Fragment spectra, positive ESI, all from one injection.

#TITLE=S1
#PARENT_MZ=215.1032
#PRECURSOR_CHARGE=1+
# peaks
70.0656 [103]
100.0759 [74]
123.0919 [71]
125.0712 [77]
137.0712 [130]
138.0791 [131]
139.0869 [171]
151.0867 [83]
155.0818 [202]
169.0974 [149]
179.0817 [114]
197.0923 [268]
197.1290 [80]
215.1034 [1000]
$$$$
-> Likely formula C9H14N2O4 ([M+H]+, ion C9H15N2O4+). It comes off at 0.3 min.
Peak formulas, by exact mass: 70.0656 C4H8N+; 100.0759 C5H10NO+; 123.0919 C7H11N2+; 125.0712 C6H9N2O+; 137.0712 C7H9N2O+; 138.0791 C7H10N2O+•; 139.0869 C7H11N2O+; 151.0867 C8H11N2O+; 155.0818 C7H11N2O2+; 169.0974 C8H13N2O2+; 179.0817 C9H11N2O2+; 197.0923 C9H13N2O3+; 215.1034 precursor

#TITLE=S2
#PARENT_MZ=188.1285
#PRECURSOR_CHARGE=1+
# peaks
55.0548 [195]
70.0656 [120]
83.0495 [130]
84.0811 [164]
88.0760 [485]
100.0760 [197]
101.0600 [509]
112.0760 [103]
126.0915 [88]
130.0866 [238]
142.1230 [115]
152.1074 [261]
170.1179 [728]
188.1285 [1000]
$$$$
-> Likely formula C9H17NO3 ([M+H]+, ion C9H18NO3+). It comes off at 0.4 min.
Peak formulas, by exact mass: 55.0548 C4H7+; 70.0656 C4H8N+; 83.0495 C5H7O+; 84.0811 C5H10N+; 88.0760 C4H10NO+; 100.0760 C5H10NO+; 101.0600 C5H9O2+; 112.0760 C6H10NO+; 126.0915 C7H12NO+; 130.0866 C6H12NO2+; 142.1230 C8H16NO+; 152.1074 C9H14NO+; 170.1179 C9H16NO2+; 188.1285 precursor

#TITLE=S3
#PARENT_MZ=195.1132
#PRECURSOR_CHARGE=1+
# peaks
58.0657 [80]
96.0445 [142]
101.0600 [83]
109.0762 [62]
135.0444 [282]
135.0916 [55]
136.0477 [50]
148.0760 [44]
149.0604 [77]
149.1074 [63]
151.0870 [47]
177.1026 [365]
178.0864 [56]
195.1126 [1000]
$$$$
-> Ion formula C10H15N2O2+; adduct and structure open. It comes off at 0.4 min.
Peak formulas, by exact mass: 58.0657 C3H8N+; 96.0445 C5H6NO+; 101.0600 C5H9O2+; 109.0762 C6H9N2+; 135.0444 C8H7O2+; 135.0916 C8H11N2+; 148.0760 C9H10NO+; 149.0604 C9H9O2+; 149.1074 C9H13N2+; 151.0870 C8H11N2O+; 177.1026 C10H13N2O+; 178.0864 C10H12NO2+; 195.1126 precursor

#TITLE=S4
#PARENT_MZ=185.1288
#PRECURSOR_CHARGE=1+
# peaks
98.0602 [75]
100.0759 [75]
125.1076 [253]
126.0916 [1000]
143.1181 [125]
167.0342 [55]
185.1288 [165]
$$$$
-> Ion formula C9H17N2O2+; adduct and structure open. It comes off at 0.7 min.
Peak formulas, by exact mass: 98.0602 C5H8NO+; 100.0759 C5H10NO+; 125.1076 C7H13N2+; 126.0916 C7H12NO+; 143.1181 C7H15N2O+; 185.1288 precursor

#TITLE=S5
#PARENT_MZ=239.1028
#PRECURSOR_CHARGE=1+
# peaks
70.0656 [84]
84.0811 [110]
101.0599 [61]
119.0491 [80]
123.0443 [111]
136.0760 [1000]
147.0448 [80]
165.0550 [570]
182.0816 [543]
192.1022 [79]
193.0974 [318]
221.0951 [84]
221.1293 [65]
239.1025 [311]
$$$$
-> [M+H]+ of C11H14N2O4. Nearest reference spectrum Gly-Tyr, NCC(=O)NC(Cc1ccc(O)cc1)C(=O)O; the fit is partial, so an isomer is as likely. It comes off at 0.4 min.
Peak formulas, by exact mass: 119.0491 C8H7O+; 123.0443 C7H7O2+; 136.0760 C8H10NO+; 147.0448 C9H7O2+; 165.0550 C9H9O3+; 182.0816 C9H12NO3+; 193.0974 C10H13N2O2+; 239.1025 precursor

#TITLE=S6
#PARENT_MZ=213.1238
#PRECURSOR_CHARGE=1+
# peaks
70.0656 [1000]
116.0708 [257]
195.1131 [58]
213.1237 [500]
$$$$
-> Ion formula C10H17N2O3+; adduct and structure open. Class: Carboxylic acids and derivatives. It comes off at 0.4 min.
Peak formulas, by exact mass: 70.0656 C4H8N+; 116.0708 C5H10NO2+; 195.1131 C10H15N2O2+; 213.1237 precursor

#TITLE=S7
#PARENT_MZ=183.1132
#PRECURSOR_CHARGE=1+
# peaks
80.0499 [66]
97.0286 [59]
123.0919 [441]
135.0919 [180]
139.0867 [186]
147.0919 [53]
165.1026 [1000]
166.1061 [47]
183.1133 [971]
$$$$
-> Ion formula C9H15N2O2+; adduct and structure open. It comes off at 0.8 min.
Peak formulas, by exact mass: 80.0499 C5H6N+; 97.0286 C5H5O2+; 123.0919 C7H11N2+; 135.0919 C8H11N2+; 139.0867 C7H11N2O+; 147.0919 C9H11N2+; 165.1026 C9H13N2O+; 183.1133 precursor

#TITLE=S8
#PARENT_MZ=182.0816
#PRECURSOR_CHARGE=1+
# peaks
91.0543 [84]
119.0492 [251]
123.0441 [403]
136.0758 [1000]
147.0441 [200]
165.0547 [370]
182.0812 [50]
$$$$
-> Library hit: Tyrosine; C9H11NO3; [M+H]+; NC(Cc1ccc(O)cc1)C(=O)O. It comes off at 0.3 min.
Peak formulas, by exact mass: 91.0543 C7H7+; 119.0492 C8H7O+; 123.0441 C7H7O2+; 136.0758 C8H10NO+; 147.0441 C9H7O2+; 165.0547 C9H9O3+; 182.0812 precursor

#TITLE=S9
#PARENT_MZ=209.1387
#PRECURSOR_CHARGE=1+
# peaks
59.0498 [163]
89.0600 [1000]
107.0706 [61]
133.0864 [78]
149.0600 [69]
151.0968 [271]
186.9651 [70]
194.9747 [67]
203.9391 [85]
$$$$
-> Likely formula C9H20O5 ([M+H]+, ion C9H21O5+). Class: Organooxygen compounds. It comes off at 1.0 min.
Peak formulas, by exact mass: 59.0498 C3H7O+; 89.0600 C4H9O2+; 107.0706 C4H11O3+; 133.0864 C6H13O3+; 151.0968 C6H15O4+
Possible structures for C9H20O5 [M+H]+ (probability): 2-[2-[2-(2-hydroxyethoxy)ethoxy]ethoxy]propan-1-ol, CC(CO)OCCOCCOCCO (in silico): 0.16; COCCOCCOCCOCCO: 0.06; none of these: 0.78

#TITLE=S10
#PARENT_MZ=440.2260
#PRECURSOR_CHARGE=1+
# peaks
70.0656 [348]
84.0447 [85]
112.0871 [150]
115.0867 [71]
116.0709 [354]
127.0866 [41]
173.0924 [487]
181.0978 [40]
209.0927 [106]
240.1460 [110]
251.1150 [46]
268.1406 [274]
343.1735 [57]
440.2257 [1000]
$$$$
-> Likely formula C18H29N7O6 ([M+H]+, ion C18H30N7O6+). Class: Polypeptides. It comes off at 0.4 min.
Peak formulas, by exact mass: 70.0656 C4H8N+; 84.0447 C4H6NO+; 112.0871 C5H10N3+; 115.0867 C5H11N2O+; 116.0709 C5H10NO2+; 127.0866 C6H11N2O+; 173.0924 C7H13N2O3+; 181.0978 C9H13N2O2+; 209.0927 C10H13N2O3+; 251.1150 C11H15N4O3+; 268.1406 C11H18N5O3+; 343.1735 C13H23N6O5+; 440.2257 precursor
Possible structures for C18H29N7O6 [M+H]+ (probability): N=C(N)NCCCC(NC(=O)C1CCC(=O)N1)C(=O)NCC(=O)N1CCCC1C(=O)O (in silico): 0.21; none of these: 0.79

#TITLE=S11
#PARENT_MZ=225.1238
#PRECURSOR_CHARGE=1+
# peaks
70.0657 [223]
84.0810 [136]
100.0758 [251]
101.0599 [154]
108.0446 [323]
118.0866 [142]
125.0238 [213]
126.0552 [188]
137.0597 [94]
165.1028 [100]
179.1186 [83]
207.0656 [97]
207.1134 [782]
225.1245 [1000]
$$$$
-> Ion formula C11H17N2O3+; adduct and structure open. It comes off at 0.5 min.
Peak formulas, by exact mass: 70.0657 C4H8N+; 84.0810 C5H10N+; 100.0758 C5H10NO+; 101.0599 C5H9O2+; 108.0446 C6H6NO+; 118.0866 C5H12NO2+; 125.0238 C6H5O3+; 126.0552 C6H8NO2+; 137.0597 C8H9O2+; 165.1028 C9H13N2O+; 179.1186 C10H15N2O+; 207.1134 C11H15N2O2+; 225.1245 precursor

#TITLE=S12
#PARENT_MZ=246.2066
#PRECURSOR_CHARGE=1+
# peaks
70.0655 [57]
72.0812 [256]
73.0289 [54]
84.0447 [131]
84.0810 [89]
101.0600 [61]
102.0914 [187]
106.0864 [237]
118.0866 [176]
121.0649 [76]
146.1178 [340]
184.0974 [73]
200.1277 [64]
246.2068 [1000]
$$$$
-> Ion formula C13H28NO3+; adduct and structure open. It comes off at 0.5 min.
Peak formulas, by exact mass: 70.0655 C4H8N+; 72.0812 C4H10N+; 73.0289 C3H5O2+; 84.0447 C4H6NO+; 84.0810 C5H10N+; 101.0600 C5H9O2+; 102.0914 C5H12NO+; 106.0864 C4H12NO2+; 118.0866 C5H12NO2+; 121.0649 C8H9O+; 146.1178 C7H16NO2+; 246.2068 precursor
Possible structures for C13H27NO3 [M+H]+ (probability): CC1(C)CC(O)CC(C)(C)N1CCOCCO (in silico): 0.13; CC(C)(O)CON1C(C)(C)CC(O)CC1(C)C: 0.04; none of these: 0.83

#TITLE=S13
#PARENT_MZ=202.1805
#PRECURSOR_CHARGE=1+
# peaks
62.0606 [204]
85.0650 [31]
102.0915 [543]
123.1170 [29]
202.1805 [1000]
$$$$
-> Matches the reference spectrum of 4-Hydroxy-1-(2-hydroxyethyl)-2,2,6,6-tetramethylpiperidine. Formula C11H23NO2, ion [M+H]+, structure CC1(C)CC(O)CC(C)(C)N1CCO. It comes off at 0.3 min.
Peak formulas, by exact mass: 62.0606 C2H8NO+; 85.0650 C5H9O+; 102.0915 C5H12NO+; 123.1170 C9H15+; 202.1805 precursor

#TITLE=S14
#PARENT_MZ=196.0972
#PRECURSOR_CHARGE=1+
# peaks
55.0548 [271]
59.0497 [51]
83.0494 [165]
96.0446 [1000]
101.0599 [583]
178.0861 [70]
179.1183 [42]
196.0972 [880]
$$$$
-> Ion formula C10H14NO3+; adduct and structure open. It comes off at 0.4 min.
Peak formulas, by exact mass: 55.0548 C4H7+; 59.0497 C3H7O+; 83.0494 C5H7O+; 96.0446 C5H6NO+; 101.0599 C5H9O2+; 178.0861 C10H12NO2+; 196.0972 precursor
Possible structures for C10H13NO3 [M+H]+ (probability): 5-(4-oxo-1-pyridinyl)pentanoic acid, O=C(O)CCCCn1ccc(=O)cc1: 0.14; O=C([O-])CCCC[n+]1cccc(O)c1 (in silico): 0.03; none of these: 0.83

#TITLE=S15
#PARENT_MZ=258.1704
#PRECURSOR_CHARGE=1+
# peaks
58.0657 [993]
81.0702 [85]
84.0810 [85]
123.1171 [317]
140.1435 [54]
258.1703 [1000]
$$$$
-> Likely formula C13H23NO4 ([M+H]+, ion C13H24NO4+). It comes off at 0.9 min.
Peak formulas, by exact mass: 58.0657 C3H8N+; 81.0702 C6H9+; 84.0810 C5H10N+; 123.1171 C9H15+; 140.1435 C9H18N+; 258.1703 precursor
Possible structures for C13H23NO4 [M+H]+ (probability): 4-oxo-4-(2,2,6,6-tetramethylpiperidin-4-yl)oxybutanoic acid, CC1(C)CC(OC(=O)CCC(=O)O)CC(C)(C)N1: 0.39; COC(=O)CC(=O)OC1CC(C)(C)NC(C)(C)C1: 0.07; none of these: 0.54

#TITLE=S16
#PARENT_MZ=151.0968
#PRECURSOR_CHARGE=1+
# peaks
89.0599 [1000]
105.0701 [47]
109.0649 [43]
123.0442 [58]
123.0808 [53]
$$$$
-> Ion formula C6H15O4+; adduct and structure open. Possibly formed in the source. It comes off at 1.0 min.
Peak formulas, by exact mass: 89.0599 C4H9O2+

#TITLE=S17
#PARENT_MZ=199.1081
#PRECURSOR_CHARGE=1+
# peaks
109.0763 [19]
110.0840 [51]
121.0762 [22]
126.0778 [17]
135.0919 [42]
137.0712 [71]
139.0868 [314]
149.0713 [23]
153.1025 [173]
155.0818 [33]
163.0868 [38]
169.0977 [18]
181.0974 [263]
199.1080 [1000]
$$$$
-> Ion formula C9H15N2O3+; adduct and structure open. It comes off at 0.3 min.
Peak formulas, by exact mass: 109.0763 C6H9N2+; 121.0762 C7H9N2+; 135.0919 C8H11N2+; 137.0712 C7H9N2O+; 139.0868 C7H11N2O+; 149.0713 C8H9N2O+; 153.1025 C8H13N2O+; 155.0818 C7H11N2O2+; 163.0868 C9H11N2O+; 169.0977 C8H13N2O2+; 181.0974 C9H13N2O2+; 199.1080 precursor

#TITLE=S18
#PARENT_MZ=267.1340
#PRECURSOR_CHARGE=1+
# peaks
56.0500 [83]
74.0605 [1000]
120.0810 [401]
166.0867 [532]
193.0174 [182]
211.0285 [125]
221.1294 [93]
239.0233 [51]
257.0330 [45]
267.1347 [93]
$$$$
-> C13H18N2O4, seen as [M+H]+. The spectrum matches H-Thr-Phe-OH, CC(O)C(N)C(=O)NC(Cc1ccccc1)C(=O)O (MSI level 2). It comes off at 1.0 min.
Peak formulas, by exact mass: 56.0500 C3H6N+; 74.0605 C3H8NO+; 120.0810 C8H10N+ phenylalanine immonium; 166.0867 C9H12NO2+ (*NC(Cc1ccccc1)C(=O)O); 221.1294 C12H17N2O2+; 267.1347 precursor

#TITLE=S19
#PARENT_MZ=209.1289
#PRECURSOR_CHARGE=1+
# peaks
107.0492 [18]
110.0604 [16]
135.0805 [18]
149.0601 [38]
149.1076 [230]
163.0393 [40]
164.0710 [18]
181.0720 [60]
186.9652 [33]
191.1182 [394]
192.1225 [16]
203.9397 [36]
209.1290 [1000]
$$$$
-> Ion formula C11H17N2O2+; adduct and structure open. It comes off at 0.6 min.
Peak formulas, by exact mass: 107.0492 C7H7O+; 110.0604 C6H8NO+; 135.0805 C9H11O+; 149.0601 C9H9O2+; 149.1076 C9H13N2+; 164.0710 C9H10NO2+; 191.1182 C11H15N2O+; 209.1290 precursor

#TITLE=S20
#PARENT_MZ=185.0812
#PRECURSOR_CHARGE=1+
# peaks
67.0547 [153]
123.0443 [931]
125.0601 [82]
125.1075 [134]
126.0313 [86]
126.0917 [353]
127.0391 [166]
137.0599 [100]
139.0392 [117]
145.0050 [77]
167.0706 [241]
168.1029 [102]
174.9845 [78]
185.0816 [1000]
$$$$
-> Ion formula C9H13O4+; adduct and structure open. It comes off at 1.0 min.
Peak formulas, by exact mass: 67.0547 C5H7+; 123.0443 C7H7O2+; 125.0601 C7H9O2+; 127.0391 C6H7O3+; 137.0599 C8H9O2+; 139.0392 C7H7O3+; 167.0706 C9H11O3+; 185.0816 precursor
Possible structures for C9H12O4 [M+H]+ (probability): 5-(2-hydroxyethyl)-2-methoxycyclohexa-1,3,4-triene-1,3-diol, COC1=C(O)CC(CCO)=C=C1O: 0.11; 3-(4-hydroxyphenoxy)propane-1,2-diol, OCC(O)COc1ccc(O)cc1: 0.06; 3-hydroxy-5-(4-methyl-1,3-dioxetan-2-yl)cyclohex-2-en-1-one, CC1OC(C2CC(=O)C=C(O)C2)O1: 0.04; none of these: 0.79

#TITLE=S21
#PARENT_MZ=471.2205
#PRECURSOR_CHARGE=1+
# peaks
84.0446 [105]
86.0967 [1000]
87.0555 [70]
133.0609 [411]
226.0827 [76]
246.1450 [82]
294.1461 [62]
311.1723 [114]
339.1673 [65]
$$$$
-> Likely formula C19H30N6O8 ([M+H]+, ion C19H31N6O8+). It comes off at 0.9 min.
Peak formulas, by exact mass: 84.0446 C4H6NO+; 86.0967 C5H12N+; 87.0555 C3H7N2O+; 133.0609 C4H9N2O3+; 226.0827 C9H12N3O4+; 246.1450 C10H20N3O4+; 294.1461 C14H20N3O4+; 339.1673 C15H23N4O5+
Possible structures for C19H30N6O8 [M+H]+ (probability): CC(C)CC(NC(=O)C(CC(N)=O)NC(=O)C1CCC(=O)N1)C(=O)NC(CC(N)=O)C(=O)O (in silico): 0.20; none of these: 0.80

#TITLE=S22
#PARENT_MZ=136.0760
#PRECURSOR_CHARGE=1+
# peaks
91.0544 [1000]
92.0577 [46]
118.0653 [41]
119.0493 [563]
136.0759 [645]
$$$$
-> Ion formula C8H10NO+; adduct and structure open. Possibly formed in the source. It comes off at 0.4 min.
Peak formulas, by exact mass: 91.0544 C7H7+; 118.0653 C8H8N+; 119.0493 C8H7O+; 136.0759 precursor

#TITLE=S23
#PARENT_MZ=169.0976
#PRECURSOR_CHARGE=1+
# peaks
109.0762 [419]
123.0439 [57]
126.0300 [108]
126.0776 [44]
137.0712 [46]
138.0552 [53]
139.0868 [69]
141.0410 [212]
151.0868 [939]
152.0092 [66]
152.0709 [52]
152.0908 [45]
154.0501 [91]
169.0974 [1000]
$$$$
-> Likely formula C8H12N2O2 ([M+H]+, ion C8H13N2O2+). It comes off at 0.4 min.
Peak formulas, by exact mass: 109.0762 C6H9N2+; 123.0439 C7H7O2+; 137.0712 C7H9N2O+; 138.0552 C7H8NO2+; 139.0868 C7H11N2O+; 151.0868 C8H11N2O+; 152.0709 C8H10NO2+; 169.0974 precursor

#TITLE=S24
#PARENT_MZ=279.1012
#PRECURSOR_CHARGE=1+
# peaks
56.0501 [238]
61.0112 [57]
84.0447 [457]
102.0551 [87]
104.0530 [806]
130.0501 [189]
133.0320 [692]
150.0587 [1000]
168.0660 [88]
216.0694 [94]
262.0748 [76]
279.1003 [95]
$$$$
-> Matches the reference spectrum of gamma-Glutamylmethionine. Formula C10H18N2O5S, ion [M+H]+, structure CSCCC(NC(=O)CCC(N)C(=O)O)C(=O)O. It comes off at 0.5 min.
Peak formulas, by exact mass: 56.0501 C3H6N+; 61.0112 C2H5S+; 84.0447 C4H6NO+; 102.0551 C4H8NO2+ (*CCC(N)C(=O)O); 104.0530 C4H10NS+; 130.0501 C5H8NO3+ (*C(=O)CCC(N)C(=O)O); 133.0320 C5H9O2S+ (*C(CCSC)C(=O)O); 150.0587 C5H12NO2S+ (*NC(CCSC)C(=O)O); 168.0660 C8H10NO3+; 216.0694 C9H14NO3S+; 262.0748 C10H16NO5S+; 279.1003 precursor

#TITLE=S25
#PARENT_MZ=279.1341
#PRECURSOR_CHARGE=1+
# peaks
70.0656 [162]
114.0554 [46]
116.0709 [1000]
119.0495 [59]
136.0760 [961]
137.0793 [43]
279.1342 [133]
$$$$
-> [M+H]+, C14H18N2O4, O=C(O)C1CCCN1C(=O)C(N)Cc1ccc(O)cc1, tyrosyl-proline [level 2]. It comes off at 0.6 min.
Peak formulas, by exact mass: 70.0656 C4H8N+ pyrrolinium (proline/pyrrolidine immonium); 114.0554 C5H8NO2+ (*N1CCCC1C(=O)O); 116.0709 C5H10NO2+ (*N1CCCC1C(=O)O); 119.0495 C8H7O+; 136.0760 C8H10NO+ tyrosine immonium; 279.1342 precursor

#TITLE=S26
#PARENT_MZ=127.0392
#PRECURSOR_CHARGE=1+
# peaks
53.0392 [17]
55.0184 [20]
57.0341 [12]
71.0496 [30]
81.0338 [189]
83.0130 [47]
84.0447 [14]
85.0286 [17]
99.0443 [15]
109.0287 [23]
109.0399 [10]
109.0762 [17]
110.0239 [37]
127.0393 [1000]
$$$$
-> Ion formula C6H7O3+; adduct and structure open. It comes off at 0.4 min.
Peak formulas, by exact mass: 53.0392 C4H5+; 55.0184 C3H3O+; 57.0341 C3H5O+; 71.0496 C4H7O+; 81.0338 C5H5O+; 83.0130 C4H3O2+; 85.0286 C4H5O2+; 99.0443 C5H7O2+; 109.0287 C6H5O2+; 127.0393 precursor

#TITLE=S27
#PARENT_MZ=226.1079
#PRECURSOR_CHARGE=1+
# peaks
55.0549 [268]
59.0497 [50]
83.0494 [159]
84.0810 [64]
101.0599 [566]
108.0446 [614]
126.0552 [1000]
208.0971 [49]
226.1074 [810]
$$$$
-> Likely formula C11H15NO4 ([M+H]+, ion C11H16NO4+). It comes off at 0.4 min.
Peak formulas, by exact mass: 55.0549 C4H7+; 59.0497 C3H7O+; 83.0494 C5H7O+; 84.0810 C5H10N+; 101.0599 C5H9O2+; 108.0446 C6H6NO+; 126.0552 C6H8NO2+; 208.0971 C11H14NO3+; 226.1074 precursor

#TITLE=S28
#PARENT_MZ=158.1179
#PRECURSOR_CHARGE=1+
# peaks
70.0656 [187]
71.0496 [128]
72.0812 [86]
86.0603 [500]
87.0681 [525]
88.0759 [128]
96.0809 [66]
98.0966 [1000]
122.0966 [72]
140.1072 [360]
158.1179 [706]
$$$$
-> Likely formula C8H15NO2 ([M+H]+, ion C8H16NO2+). It comes off at 0.7 min.
Peak formulas, by exact mass: 70.0656 C4H8N+; 71.0496 C4H7O+; 72.0812 C4H10N+; 86.0603 C4H8NO+; 88.0759 C4H10NO+; 96.0809 C6H10N+; 98.0966 C6H12N+; 122.0966 C8H12N+; 140.1072 C8H14NO+; 158.1179 precursor

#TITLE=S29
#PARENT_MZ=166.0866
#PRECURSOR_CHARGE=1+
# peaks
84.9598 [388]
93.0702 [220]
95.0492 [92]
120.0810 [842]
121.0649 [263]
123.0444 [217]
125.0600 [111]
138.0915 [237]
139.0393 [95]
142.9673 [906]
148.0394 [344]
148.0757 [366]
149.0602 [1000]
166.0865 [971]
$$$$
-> Ion formula C9H12NO2+; adduct and structure open. It comes off at 0.8 min.
Peak formulas, by exact mass: 93.0702 C7H9+; 95.0492 C6H7O+; 120.0810 C8H10N+; 121.0649 C8H9O+; 123.0444 C7H7O2+; 125.0600 C7H9O2+; 138.0915 C8H12NO+; 148.0757 C9H10NO+; 149.0602 C9H9O2+; 166.0865 precursor

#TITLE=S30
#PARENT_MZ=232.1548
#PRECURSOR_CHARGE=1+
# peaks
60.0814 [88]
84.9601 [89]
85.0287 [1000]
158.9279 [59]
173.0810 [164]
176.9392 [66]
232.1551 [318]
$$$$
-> acylcarnitine; CAR 4:0; C11H21NO4; [M+H]+. It comes off at 0.7 min.
Peak formulas, by exact mass: 60.0814 C3H10N+; 85.0287 C4H5O2+; 173.0810 C8H13O4+; 232.1551 precursor

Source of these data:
Source: Homo sapiens
Instrument: Q Exactive
Time: 16:00 h
Extract: 80% methanol
Material: saliva
Study: SEED - Saliva Dataset
MassIVE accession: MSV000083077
